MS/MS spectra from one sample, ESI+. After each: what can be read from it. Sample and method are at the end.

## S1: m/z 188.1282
(170.1175,100) [C9H16NO2+ (H2O lost)]
(125.0961,38) [C8H13O+ (CH5NO2 lost)]
(107.0855,35) [C8H11+ (CH7NO3 lost)]
(135.0804,28) [C9H11O+ (2 H2O + NH3 lost)]
(97.1012,27) [C7H13+ (C2H5NO3 lost)]
(142.1227,20) [C8H16NO+ (CH2O2 lost)]
(153.0910,20) [C9H13O2+ (H2O + NH3 lost)]
(152.1070,18) [C9H14NO+ (2 H2O lost)]
(124.1121,15) [C8H14N+ (CH2O2 + H2O lost)]
(83.0857,11) [C6H11+ (C3H7NO3 lost)]
(79.0544,9) [C6H7+ (C3H11NO3 lost)]
(93.0699,5) [C7H9+ (C2H9NO3 lost)]
(171.1015,4)
(109.1012,3)
(81.0700,3)
(100.1121,2)
(86.0601,2)
(111.0804,2)
(100.0756,1)
(117.0698,1)
Annotation?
C9H18NO3+; most likely C9H17NO3 as [M+H]+. No structure assigned. Class: Fatty Acyls. Observed at 4.0 min.
Chance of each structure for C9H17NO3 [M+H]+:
- 9-amino-9-oxononanoic acid, NC(=O)CCCCCCCC(=O)O 0.33
- 8-amino-7-oxononanoic acid, CC(N)C(=O)CCCCCC(=O)O 0.07
- 8-amino-2-methyl-8-oxooctanoic acid, CC(CCCCCC(N)=O)C(=O)O 0.05
- none of these 0.55

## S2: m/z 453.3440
(453.3438,100) [C24H45N4O4+ precursor]
(435.3334,32) [C24H43N4O3+ (H2O lost)]
(209.1651,25) [C12H21N2O+]
(210.1490,24) [C12H20NO2+]
(100.1122,23) [C6H14N+]
(226.1915,10) [C12H24N3O+]
(336.2283,8) [C18H30N3O3+ (C6H15NO lost)]
(182.1538,7) [C11H20NO+]
(326.2808,5) [C18H36N3O2+ (C6H9NO2 lost)]
(128.0708,3) [C6H10NO2+]
(418.1509,3)
(139.0861,3) [C7H11N2O+]
(111.0440,3) [C6H7O2+]
(436.1672,2)
(320.1867,2)
(228.1596,2) [C12H22NO3+]
(95.0492,2) [C6H7O+]
(83.0857,2) [C6H11+]
(372.1497,2)
(390.1595,2)
(227.1760,2) [C12H23N2O2+]
(417.1557,1)
(417.3228,1) [C24H41N4O2+ (2 H2O lost)]
(371.1499,1)
(185.0963,1) [C13H13O+]
(140.0707,1) [C7H10NO2+]
(408.1659,1)
(354.1411,1)
Best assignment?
Composition C24H45N4O4+; not identified further. Class: Lactams. Observed at 4.5 min.

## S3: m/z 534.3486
(89.0599,100) [C4H9O2+]
(133.0861,64) [C6H13O3+]
(177.1124,15) [C8H17O4+]
(87.0443,14) [C4H7O2+]
(131.0703,4) [C6H11O3+]
(517.3218,4)
(221.1392,3)
(283.1758,3)
(147.1018,3)
(175.0970,2)
(103.0755,2)
(327.2031,2)
(371.2256,2)
(239.1495,1)
(107.0855,1)
(131.1062,1)
(193.0861,1)
(235.1559,1)
Identity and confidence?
C23H52NO12+; most likely C23H48O12 as [M+NH4]+. No structure assigned. Class: Organooxygen compounds. Observed at 4.5 min.
Chance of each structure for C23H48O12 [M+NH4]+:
- CC(O)COCCOCCOCCOCCOCCOCCOCCOCCOCCOCCO 0.30
- COCCOCCOCCOCCOCCOCCOCCOCCOCCOCCOCCO 0.28
- OCCCOCCOCCOCCOCCOCCOCCOCCOCCOCCOCCO 0.12
- CC(CO)OCCOCCOCCOCCOCCOCCOCCOCCOCCOCCO (in silico) 0.03
- none of these 0.27

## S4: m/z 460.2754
(89.0599,100) [C4H9O2+]
(133.0860,75) [C6H13O3+]
(117.0548,48) [C5H9O3+]
(103.0391,44) [C4H7O3+]
(103.0755,43) [C5H11O2+]
(177.1125,20) [C8H17O4+]
(147.1017,17) [C7H15O3+]
(407.1300,13)
(443.2472,13)
(87.0442,12) [C4H7O2+]
(415.2546,12) [C18H39O10+ (CH3NO lost)]
(425.1409,10)
(379.1390,10)
(361.1279,8)
(161.0809,8) [C7H13O4+]
(333.1337,7)
(205.1073,6) [C9H17O5+]
(389.1651,6)
(315.1232,6)
(347.1127,6)
(397.1510,6)
(389.1150,6)
(343.1169,5)
(365.1206,5)
(407.1738,5)
(131.0705,4) [C6H11O3+]
(361.1655,4)
(319.1186,4)
Which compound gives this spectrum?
C19H42NO11+; most likely C19H38O11 as [M+NH4]+. No structure assigned. Class: Carboxylic acids and derivatives. Observed at 4.4 min.
Chance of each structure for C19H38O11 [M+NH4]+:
- COC(=O)COCCOCCOCCOCCOCCOCCOCCOCCO 0.32
- O=C(O)CCOCCOCCOCCOCCOCCOCCOCCOCCO 0.11
- none of these 0.57

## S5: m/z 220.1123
(91.0543,100) [C7H7+ (C9H7N lost)]
(220.1128,46) [C16H14N+ precursor]
(202.1590,4)
Which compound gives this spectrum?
Composition C16H14N+; not identified further. Observed at 4.1 min.

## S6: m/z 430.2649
(87.0442,100) [C4H7O2+]
(89.0598,25) [C4H9O2+]
(103.0391,24) [C4H7O3+]
(133.0860,16) [C6H13O3+]
(395.1342,10)
(377.1232,7)
(349.1286,6)
(377.1613,5)
(331.1179,5)
(413.2355,5)
(367.1401,5)
(395.1731,4)
(331.1549,4)
(177.1124,4)
(303.1234,4)
(349.1661,4)
(131.0702,3)
(359.1122,3)
(359.1504,3)
(413.1437,3)
(321.1343,3)
(103.0754,3)
(147.0655,3)
(289.1079,3)
(243.1018,2)
(257.1176,2)
(335.1130,2)
(317.1026,2)
What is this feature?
C18H40NO10+; most likely C18H36O10 as [M+NH4]+. No structure assigned. Observed at 4.4 min.

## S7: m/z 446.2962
(89.0599,100) [C4H9O2+]
(133.0860,65) [C6H13O3+]
(177.1124,16) [C8H17O4+]
(87.0443,10) [C4H7O2+]
(429.2691,10) [C19H41O10+ (NH3 lost)]
(365.1230,9)
(411.1208,7)
(393.1551,7)
(393.1168,6)
(347.1492,5)
(375.1444,5)
(283.1754,5) [C12H27O7+ (C7H17NO3 lost)]
(347.1120,4)
(383.1307,4)
(411.1680,4)
(365.1608,4)
(147.1016,4)
(319.1179,3)
(131.0706,3)
(329.1382,3)
(221.1381,3)
(329.1011,3)
(103.0755,3)
(375.1054,3)
(239.1490,2)
(337.1275,2)
(273.1119,2)
(327.2022,2)
Annotation?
C19H44NO10+; most likely C19H40O10 as [M+NH4]+. No structure assigned. Class: Organooxygen compounds. Observed at 4.1 min.
Chance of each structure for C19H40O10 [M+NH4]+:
- nonaethylene glycol monomethyl ether, COCCOCCOCCOCCOCCOCCOCCOCCOCCO 0.12
- CC(O)COCCOCCOCCOCCOCCOCCOCCOCCO 0.03
- none of these 0.85

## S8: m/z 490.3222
(89.0599,100) [C4H9O2+]
(133.0860,65) [C6H13O3+]
(177.1123,16) [C8H17O4+]
(87.0443,12) [C4H7O2+]
(473.2960,7) [C21H45O11+ (NH3 lost)]
(102.0551,5)
(131.0706,4) [C6H11O3+]
(415.2549,4)
(221.1381,3)
(437.1388,3)
(326.1969,3)
(239.1480,3)
(283.1758,2)
(455.1518,2)
(409.1525,2)
(175.0979,2)
(147.1018,2)
(391.1382,2)
(419.1325,2)
(156.1019,2)
(109.0649,2)
(103.0753,2)
(327.2019,2)
(472.1201,2)
(373.1266,1)
(344.2049,1)
(137.0595,1)
(151.0753,1)
Best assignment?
C21H48NO11+; most likely C21H44O11 as [M+NH4]+. No structure assigned. Class: Organooxygen compounds. Observed at 4.3 min.
Chance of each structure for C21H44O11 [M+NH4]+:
- COCCOCCOCCOCCOCCOCCOCCOCCOCCOCCO 0.30
- OCCOCCOCCOCCOCCCOCCOCCOCCOCCOCCO (in silico) 0.03
- CC(O)COCCOCCOCCOCCOCCOCCOCCOCCOCCO 0.03
- none of these 0.64

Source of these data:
Source given for the study: Ocean Environmental Samples
Mass spectrometer: Q Exactive
Method: Q Exactive LC-MS
Project: 220420 PlumesBlooms EnvMetabOrbi
Tags: Ocean
Repository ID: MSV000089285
